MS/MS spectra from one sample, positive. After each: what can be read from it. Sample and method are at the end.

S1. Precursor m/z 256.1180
mz 55.0547 abund 15 (C4H7+)
mz 59.0495 abund 13 (C3H7O+)
mz 69.0701 abund 21 (C5H9+)
mz 70.0654 abund 9
mz 73.0287 abund 12 (C3H5O2+)
mz 73.0648 abund 15 (C4H9O+)
mz 108.0444 abund 10
mz 124.0392 abund 146 (C6H6NO2+)
mz 126.0548 abund 12 (C6H8NO2+)
mz 141.0419 abund 12
mz 142.0498 abund 128 (C6H8NO3+)
mz 154.0491 abund 20 (C7H8NO3+)
mz 156.0654 abund 291 (C7H10NO3+)
mz 182.0446 abund 41 (C8H8NO4+)
mz 210.1123 abund 15 (C11H16NO3+)
mz 238.1070 abund 73 (C12H16NO4+)
mz 256.1179 abund 999 (precursor)
ID: Likely formula C12H17NO5 ([M+H]+, ion C12H18NO5+). tR 2.0 min.

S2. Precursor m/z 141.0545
mz 55.0184 abund 12
mz 56.9653 abund 11
mz 67.0546 abund 108 (C5H7+)
mz 71.0495 abund 129 (C4H7O+)
mz 79.0545 abund 28 (C6H7+)
mz 81.0336 abund 23 (C5H5O+)
mz 81.0701 abund 18
mz 85.0285 abund 11
mz 85.0649 abund 20 (C5H9O+)
mz 95.0492 abund 318 (C6H7O+)
mz 95.0855 abund 38
mz 97.0648 abund 15 (C6H9O+)
mz 99.0441 abund 224 (C5H7O2+)
mz 113.0597 abund 121 (C6H9O2+)
mz 123.0440 abund 100 (C7H7O2+)
mz 123.0804 abund 30
mz 141.0546 abund 999 (precursor)
ID: Composition C7H9O3+; not identified further. tR 1.3 min.

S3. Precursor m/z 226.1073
mz 55.0546 abund 12
mz 69.0701 abund 52 (C5H9+)
mz 70.0654 abund 27 (C4H8N+)
mz 73.0286 abund 27 (C3H5O2+)
mz 73.0649 abund 20 (C4H9O+)
mz 95.0486 abund 13
mz 99.0440 abund 37 (C5H7O2+)
mz 100.0472 abund 23
mz 108.0804 abund 24 (C7H10N+)
mz 108.0880 abund 14
mz 112.0393 abund 360 (C5H6NO2+)
mz 122.1042 abund 15
mz 126.0549 abund 55 (C6H8NO2+)
mz 134.0957 abund 15 (C9H12N+)
mz 148.0760 abund 17 (C9H10NO+)
mz 162.0910 abund 96 (C10H12NO+)
mz 166.0860 abund 25 (C9H12NO2+)
mz 180.1016 abund 86 (C10H14NO2+)
mz 190.0855 abund 14 (C11H12NO2+)
mz 194.0444 abund 27
mz 198.1116 abund 14
mz 208.0049 abund 11
mz 208.0422 abund 65
mz 208.0615 abund 15
mz 208.0965 abund 103 (C11H14NO3+)
mz 208.1404 abund 14
mz 209.0865 abund 12
mz 226.1071 abund 999 (precursor)
ID: Likely formula C11H15NO4 ([M+H]+, ion C11H16NO4+). tR 2.3 min.

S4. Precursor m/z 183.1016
mz 57.0340 abund 50 (C3H5O+)
mz 67.0546 abund 54 (C5H7+)
mz 69.0339 abund 40 (C4H5O+)
mz 71.0494 abund 66 (C4H7O+)
mz 79.0544 abund 46 (C6H7+)
mz 81.0700 abund 94 (C6H9+)
mz 85.0647 abund 45 (C5H9O+)
mz 91.0543 abund 43 (C7H7+)
mz 93.0698 abund 57 (C7H9+)
mz 95.0493 abund 74 (C6H7O+)
mz 95.0855 abund 163 (C7H11+)
mz 97.0648 abund 100 (C6H9O+)
mz 99.0441 abund 95 (C5H7O2+)
mz 105.0699 abund 54 (C8H9+)
mz 109.0647 abund 113 (C7H9O+)
mz 109.1012 abund 94 (C8H13+)
mz 113.0596 abund 86 (C6H9O2+)
mz 119.0857 abund 92 (C9H11+)
mz 123.0442 abund 53 (C7H7O2+)
mz 123.0803 abund 316 (C8H11O+)
mz 125.0597 abund 110 (C7H9O2+)
mz 137.0602 abund 40 (C8H9O2+)
mz 137.0960 abund 349 (C9H13O+)
mz 141.0909 abund 524 (C8H13O2+)
mz 147.0806 abund 74 (C10H11O+)
mz 155.1065 abund 113 (C9H15O2+)
mz 165.0909 abund 496 (C10H13O2+)
mz 183.1017 abund 999 (precursor)
ID: Composition C10H15O3+; not identified further. tR 2.2 min.

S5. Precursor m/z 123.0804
mz 55.0184 abund 36
mz 55.0547 abund 91 (C4H7+)
mz 57.0704 abund 48 (C4H9+)
mz 67.0546 abund 630 (C5H7+)
mz 79.0544 abund 157 (C6H7+)
mz 81.0700 abund 999 (C6H9+)
mz 93.0699 abund 135 (C7H9+)
mz 95.0492 abund 295 (C6H7O+)
mz 95.0855 abund 647 (C7H11+)
mz 105.0699 abund 60 (C8H9+)
mz 123.0804 abund 992 (precursor)
ID: Composition C8H11O+; not identified further. tR 2.0 min.

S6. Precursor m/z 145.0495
mz 53.0391 abund 63 (C4H5+)
mz 57.0340 abund 54 (C3H5O+)
mz 69.0338 abund 110 (C4H5O+)
mz 71.0494 abund 268 (C4H7O+)
mz 81.0336 abund 124 (C5H5O+)
mz 83.0129 abund 57 (C4H3O2+)
mz 85.0285 abund 240 (C4H5O2+)
mz 89.0386 abund 138
mz 97.0076 abund 43
mz 97.0283 abund 68 (C5H5O2+)
mz 99.0440 abund 999 (C5H7O2+)
mz 105.0698 abund 50
mz 117.0334 abund 133
mz 117.0698 abund 124
mz 122.0192 abund 345
mz 127.0389 abund 233 (C6H7O3+)
mz 145.0494 abund 186 (precursor)
ID: Composition C6H9O4+; not identified further. tR 2.0 min.

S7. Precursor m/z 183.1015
mz 57.0340 abund 284 (C3H5O+)
mz 59.0496 abund 77 (C3H7O+)
mz 67.0546 abund 118 (C5H7+)
mz 71.0494 abund 114 (C4H7O+)
mz 79.0544 abund 77 (C6H7+)
mz 81.0701 abund 142 (C6H9+)
mz 83.0493 abund 149 (C5H7O+)
mz 85.0649 abund 181 (C5H9O+)
mz 91.0542 abund 102 (C7H7+)
mz 93.0699 abund 183 (C7H9+)
mz 95.0491 abund 134 (C6H7O+)
mz 95.0855 abund 238 (C7H11+)
mz 97.0648 abund 80 (C6H9O+)
mz 99.0440 abund 383 (C5H7O2+)
mz 105.0700 abund 81 (C8H9+)
mz 109.0648 abund 381 (C7H9O+)
mz 109.1012 abund 148 (C8H13+)
mz 111.0440 abund 207 (C6H7O2+)
mz 119.0856 abund 213 (C9H11+)
mz 123.0803 abund 822 (C8H11O+)
mz 127.0753 abund 86 (C7H11O2+)
mz 137.0598 abund 98 (C8H9O2+)
mz 137.0960 abund 964 (C9H13O+)
mz 141.0907 abund 77 (C8H13O2+)
mz 147.0803 abund 144 (C10H11O+)
mz 155.1066 abund 180 (C9H15O2+)
mz 165.0910 abund 999 (C10H13O2+)
mz 183.1013 abund 453 (precursor)
ID: Likely formula C10H14O3 ([M+H]+, ion C10H15O3+). tR 1.7 min.

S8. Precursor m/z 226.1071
mz 69.0702 abund 89 (C5H9+)
mz 73.0650 abund 46 (C4H9O+)
mz 112.0393 abund 901 (C5H6NO2+)
mz 226.1073 abund 999 (precursor)
ID: Best ion formula, uncertain: C11H16NO4+. tR 1.9 min.

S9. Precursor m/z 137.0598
mz 53.0390 abund 36
mz 55.0184 abund 88 (C3H3O+)
mz 55.0547 abund 45 (C4H7+)
mz 57.0340 abund 44 (C3H5O+)
mz 65.0390 abund 35
mz 67.0546 abund 515 (C5H7+)
mz 69.0338 abund 51 (C4H5O+)
mz 79.0544 abund 277 (C6H7+)
mz 81.0337 abund 96 (C5H5O+)
mz 81.0700 abund 999 (C6H9+)
mz 91.0542 abund 282 (C7H7+)
mz 93.0698 abund 202 (C7H9+)
mz 95.0491 abund 261 (C6H7O+)
mz 95.0856 abund 217
mz 107.0855 abund 31
mz 109.0648 abund 551 (C7H9O+)
mz 109.1012 abund 417
mz 119.0490 abund 76 (C8H7O+)
mz 119.0855 abund 120
mz 122.0727 abund 46
mz 137.0597 abund 343 (precursor)
ID: Composition C8H9O2+; not identified further. tR 1.6 min.

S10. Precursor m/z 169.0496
mz 56.9652 abund 50
mz 67.0546 abund 183 (C5H7+)
mz 69.0338 abund 64 (C4H5O+)
mz 69.0702 abund 62 (C5H9+)
mz 71.0494 abund 277 (C4H7O+)
mz 79.0544 abund 56 (C6H7+)
mz 81.0700 abund 476 (C6H9+)
mz 95.0491 abund 97 (C6H7O+)
mz 95.0856 abund 122
mz 99.0805 abund 50
mz 107.0855 abund 106
mz 109.0284 abund 108 (C6H5O2+)
mz 109.0648 abund 143
mz 109.1012 abund 175
mz 111.0440 abund 156 (C6H7O2+)
mz 111.0806 abund 76
mz 123.0440 abund 352 (C7H7O2+)
mz 123.0804 abund 152
mz 123.1167 abund 421
mz 125.0597 abund 147 (C7H9O2+)
mz 126.0312 abund 54 (C6H6O3+•)
mz 133.1007 abund 51
mz 139.1115 abund 98
mz 141.0545 abund 293 (C7H9O3+)
mz 151.0391 abund 252 (C8H7O3+)
mz 151.0756 abund 70
mz 151.1118 abund 132
mz 169.0495 abund 999 (precursor)
ID: Composition C8H9O4+; not identified further. tR 1.6 min.
Structure candidates for C8H8O4 [M+H]+, most likely first: Norcantharidin, O=C1OC(=O)C2C3CCC(O3)C12 0.25 | not listed 0.75

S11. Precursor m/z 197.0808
mz 56.9652 abund 45
mz 70.0654 abund 72
mz 72.0811 abund 95
mz 79.0544 abund 48 (C6H7+)
mz 81.0699 abund 57 (C6H9+)
mz 91.0543 abund 46 (C7H7+)
mz 93.0700 abund 38
mz 95.0492 abund 84 (C6H7O+)
mz 95.0856 abund 55 (C7H11+)
mz 97.0649 abund 46 (C6H9O+)
mz 105.0697 abund 73 (C8H9+)
mz 109.0647 abund 98 (C7H9O+)
mz 123.0441 abund 54 (C7H7O2+)
mz 123.0802 abund 98 (C8H11O+)
mz 133.0646 abund 92 (C9H9O+)
mz 133.1012 abund 47
mz 137.0597 abund 201 (C8H9O2+)
mz 137.0959 abund 52
mz 151.0390 abund 132 (C8H7O3+)
mz 151.0753 abund 999 (C9H11O2+)
mz 151.1113 abund 73
mz 155.0702 abund 94 (C8H11O3+)
mz 161.0598 abund 38
mz 169.1335 abund 41
mz 179.0341 abund 274
mz 179.0699 abund 275 (C10H11O3+)
mz 179.1057 abund 85
mz 197.0806 abund 819 (precursor)
ID: Composition C10H13O4+; not identified further. tR 1.5 min.

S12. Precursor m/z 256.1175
mz 55.0546 abund 37 (C4H7+)
mz 59.0496 abund 16
mz 70.0654 abund 57 (C4H8N+)
mz 73.0648 abund 16
mz 101.0599 abund 29 (C5H9O2+)
mz 107.0489 abund 31 (C7H7O+)
mz 114.0549 abund 21 (C5H8NO2+)
mz 124.0392 abund 94 (C6H6NO2+)
mz 126.0552 abund 16
mz 131.9137 abund 16
mz 138.0549 abund 44 (C7H8NO2+)
mz 141.0413 abund 16
mz 142.0503 abund 15
mz 154.0498 abund 14
mz 156.0655 abund 453 (C7H10NO3+)
mz 168.0654 abund 22 (C8H10NO3+)
mz 168.9942 abund 22
mz 170.0809 abund 23 (C8H12NO3+)
mz 171.0104 abund 24
mz 210.0762 abund 28 (C10H12NO4+)
mz 210.1127 abund 58 (C11H16NO3+)
mz 212.0360 abund 22
mz 215.0285 abund 26
mz 228.0862 abund 98 (C10H14NO5+)
mz 233.0128 abund 14
mz 233.0402 abund 18
mz 238.1073 abund 80 (C12H16NO4+)
mz 256.1179 abund 999 (precursor)
ID: Likely formula C12H17NO5 ([M+H]+, ion C12H18NO5+). tR 1.6 min.

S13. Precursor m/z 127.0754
mz 53.0391 abund 124 (C4H5+)
mz 55.0183 abund 189 (C3H3O+)
mz 55.0547 abund 123 (C4H7+)
mz 57.0340 abund 81 (C3H5O+)
mz 67.0546 abund 155 (C5H7+)
mz 69.0338 abund 149 (C4H5O+)
mz 71.0131 abund 31
mz 71.0495 abund 314 (C4H7O+)
mz 79.0544 abund 238 (C6H7+)
mz 81.0337 abund 276 (C5H5O+)
mz 81.0700 abund 999 (C6H9+)
mz 83.0130 abund 39
mz 83.0493 abund 62 (C5H7O+)
mz 85.0286 abund 81 (C4H5O2+)
mz 85.0649 abund 976 (C5H9O+)
mz 91.0542 abund 36
mz 97.0285 abund 52 (C5H5O2+)
mz 99.0441 abund 424 (C5H7O2+)
mz 109.0285 abund 507
mz 109.0648 abund 390 (C7H9O+)
mz 109.1012 abund 30
mz 127.0753 abund 221 (precursor)
ID: Composition C7H11O2+; not identified further. tR 1.5 min.

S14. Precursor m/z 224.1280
mz 69.0702 abund 36 (C5H9+)
mz 73.0650 abund 16 (C4H9O+)
mz 79.0543 abund 17 (C6H7+)
mz 93.0701 abund 23 (C7H9+)
mz 101.0599 abund 15 (C5H9O2+)
mz 110.0600 abund 299 (C6H8NO+)
mz 121.0649 abund 23 (C8H9O+)
mz 124.0396 abund 24 (C6H6NO2+)
mz 124.0759 abund 18 (C7H10NO+)
mz 131.0542 abund 18
mz 140.0603 abund 20
mz 150.0915 abund 30 (C9H12NO+)
mz 154.0503 abund 37 (C7H8NO3+)
mz 165.0550 abund 27 (C9H9O3+)
mz 168.0658 abund 15 (C8H10NO3+)
mz 178.0489 abund 16
mz 178.0720 abund 16
mz 178.0858 abund 119 (C10H12NO2+)
mz 180.0651 abund 21 (C9H10NO3+)
mz 189.0545 abund 26
mz 191.0952 abund 36
mz 196.0694 abund 20
mz 196.0973 abund 39 (C10H14NO3+)
mz 206.0808 abund 137
mz 206.1183 abund 30 (C12H16NO2+)
mz 207.0656 abund 27
mz 215.1119 abund 20
mz 224.1285 abund 999 (precursor)
ID: Composition C12H18NO3+; not identified further. tR 1.9 min.

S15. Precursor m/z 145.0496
mz 53.0391 abund 48 (C4H5+)
mz 55.0182 abund 38 (C3H3O+)
mz 57.0340 abund 48 (C3H5O+)
mz 69.0338 abund 51 (C4H5O+)
mz 71.0494 abund 316 (C4H7O+)
mz 81.0336 abund 104 (C5H5O+)
mz 83.0128 abund 50
mz 85.0284 abund 124 (C4H5O2+)
mz 99.0440 abund 999 (C5H7O2+)
mz 117.0699 abund 60
mz 122.0192 abund 297
mz 127.0389 abund 204 (C6H7O3+)
mz 145.0496 abund 185 (precursor)
ID: Level 3: related to the [M+H-H2O]+ ion of Monomethyl glutaric acid, COC(=O)CCCC(=O)O, with +O (+15.9949 Da). Ion formula C6H9O4+. Treat the relationship as a lead only. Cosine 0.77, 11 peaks. tR 1.6 min.

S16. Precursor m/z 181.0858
mz 69.0338 abund 441 (C4H5O+)
mz 79.0544 abund 54 (C6H7+)
mz 81.0701 abund 29
mz 83.0129 abund 114 (C4H3O2+)
mz 83.0493 abund 116 (C5H7O+)
mz 91.0542 abund 35
mz 93.0700 abund 55 (C7H9+)
mz 97.0284 abund 45 (C5H5O2+)
mz 97.0648 abund 61 (C6H9O+)
mz 107.0491 abund 32
mz 107.0855 abund 72 (C8H11+)
mz 109.0648 abund 48 (C7H9O+)
mz 111.0440 abund 31
mz 121.0647 abund 44 (C8H9O+)
mz 121.1011 abund 108
mz 125.0233 abund 941 (C6H5O3+)
mz 125.0596 abund 153 (C7H9O2+)
mz 135.0440 abund 64 (C8H7O2+)
mz 135.0804 abund 101 (C9H11O+)
mz 153.0911 abund 41 (C9H13O2+)
mz 163.0388 abund 160
mz 163.0752 abund 68 (C10H11O2+)
mz 163.1117 abund 37
mz 166.0624 abund 71
mz 171.0652 abund 47
mz 181.0857 abund 999 (precursor)
ID: Composition C10H13O3+; not identified further. tR 2.3 min.

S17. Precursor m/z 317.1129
mz 102.0912 abund 90
mz 103.0947 abund 47
mz 158.1176 abund 111
mz 195.0916 abund 650 (C13H11N2+)
mz 197.0704 abund 45 (C12H9N2O+)
mz 206.0838 abund 129 (C14H10N2+•)
mz 209.0708 abund 34
mz 211.0857 abund 80 (C13H11N2O+)
mz 224.0946 abund 171 (C14H12N2O+•)
mz 225.1029 abund 41 (C14H13N2O+)
mz 227.0813 abund 57 (C13H11N2O2+)
mz 253.0973 abund 52 (C15H13N2O2+)
mz 281.0939 abund 37
mz 299.1027 abund 999 (C16H15N2O4+)
mz 317.1136 abund 799 (precursor)
ID: Likely formula C16H16N2O5 ([M+H]+, ion C16H17N2O5+). tR 2.2 min.
Structure candidates for C16H16N2O5 [M+H]+, most likely first: O=C(O)C(O)C(O)CC(O)c1nccc2c1[nH]c1ccccc12 (in silico) 0.15 | not listed 0.85

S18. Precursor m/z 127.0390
mz 53.0391 abund 107 (C4H5+)
mz 55.0183 abund 114 (C3H3O+)
mz 55.0547 abund 37 (C4H7+)
mz 56.9652 abund 19
mz 57.0340 abund 84 (C3H5O+)
mz 67.0182 abund 22 (C4H3O+)
mz 67.0545 abund 36
mz 67.9351 abund 13
mz 69.0338 abund 175 (C4H5O+)
mz 69.0702 abund 12
mz 71.0130 abund 11
mz 71.0494 abund 179 (C4H7O+)
mz 79.0544 abund 36
mz 81.0336 abund 280 (C5H5O+)
mz 81.0700 abund 175
mz 83.0128 abund 37 (C4H3O2+)
mz 83.0492 abund 36 (C5H7O+)
mz 85.0285 abund 178 (C4H5O2+)
mz 85.0648 abund 74
mz 97.0284 abund 107 (C5H5O2+)
mz 99.0440 abund 252 (C5H7O2+)
mz 99.0803 abund 24
mz 109.0284 abund 352 (C6H5O2+)
mz 109.0647 abund 62
mz 109.1013 abund 25
mz 127.0389 abund 999 (precursor)
ID: Composition C6H7O3+; not identified further. tR 2.2 min.

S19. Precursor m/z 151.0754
mz 55.0183 abund 50 (C3H3O+)
mz 67.0545 abund 101 (C5H7+)
mz 79.0543 abund 37
mz 81.0700 abund 87 (C6H9+)
mz 93.0698 abund 47 (C7H9+)
mz 95.0491 abund 64 (C6H7O+)
mz 95.0855 abund 312 (C7H11+)
mz 105.0334 abund 126 (C7H5O+)
mz 105.0698 abund 137 (C8H9+)
mz 109.0647 abund 44 (C7H9O+)
mz 123.0803 abund 999 (C8H11O+)
mz 133.0646 abund 71 (C9H9O+)
mz 141.0908 abund 104
mz 151.0751 abund 265 (precursor)
ID: Composition C9H11O2+; not identified further. tR 2.1 min.

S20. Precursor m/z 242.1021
mz 55.0546 abund 65 (C4H7+)
mz 59.0494 abund 24 (C3H7O+)
mz 69.0699 abund 53 (C5H9+)
mz 73.0648 abund 27 (C4H9O+)
mz 83.0494 abund 24 (C5H7O+)
mz 86.0967 abund 23 (C5H12N+)
mz 97.0648 abund 23 (C6H9O+)
mz 101.0594 abund 52 (C5H9O2+)
mz 105.0332 abund 46 (C7H5O+)
mz 115.0385 abund 19 (C5H7O3+)
mz 128.0341 abund 460 (C5H6NO3+)
mz 138.0545 abund 16
mz 140.0337 abund 34 (C6H6NO3+)
mz 142.0498 abund 259 (C6H8NO3+)
mz 151.0227 abund 15
mz 154.0484 abund 24
mz 156.0641 abund 17
mz 180.1007 abund 49
mz 182.0806 abund 22 (C9H12NO3+)
mz 190.0943 abund 18
mz 196.0690 abund 22
mz 196.0967 abund 165 (C10H14NO3+)
mz 209.0337 abund 19
mz 224.0701 abund 25
mz 224.0916 abund 454 (C11H14NO4+)
mz 226.2217 abund 19
mz 242.1017 abund 999 (precursor)
ID: Likely formula C11H15NO5 ([M+H]+, ion C11H16NO5+). tR 1.9 min.

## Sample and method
Source given for the study: environmental samples
MS platform: Q Exactive
Method: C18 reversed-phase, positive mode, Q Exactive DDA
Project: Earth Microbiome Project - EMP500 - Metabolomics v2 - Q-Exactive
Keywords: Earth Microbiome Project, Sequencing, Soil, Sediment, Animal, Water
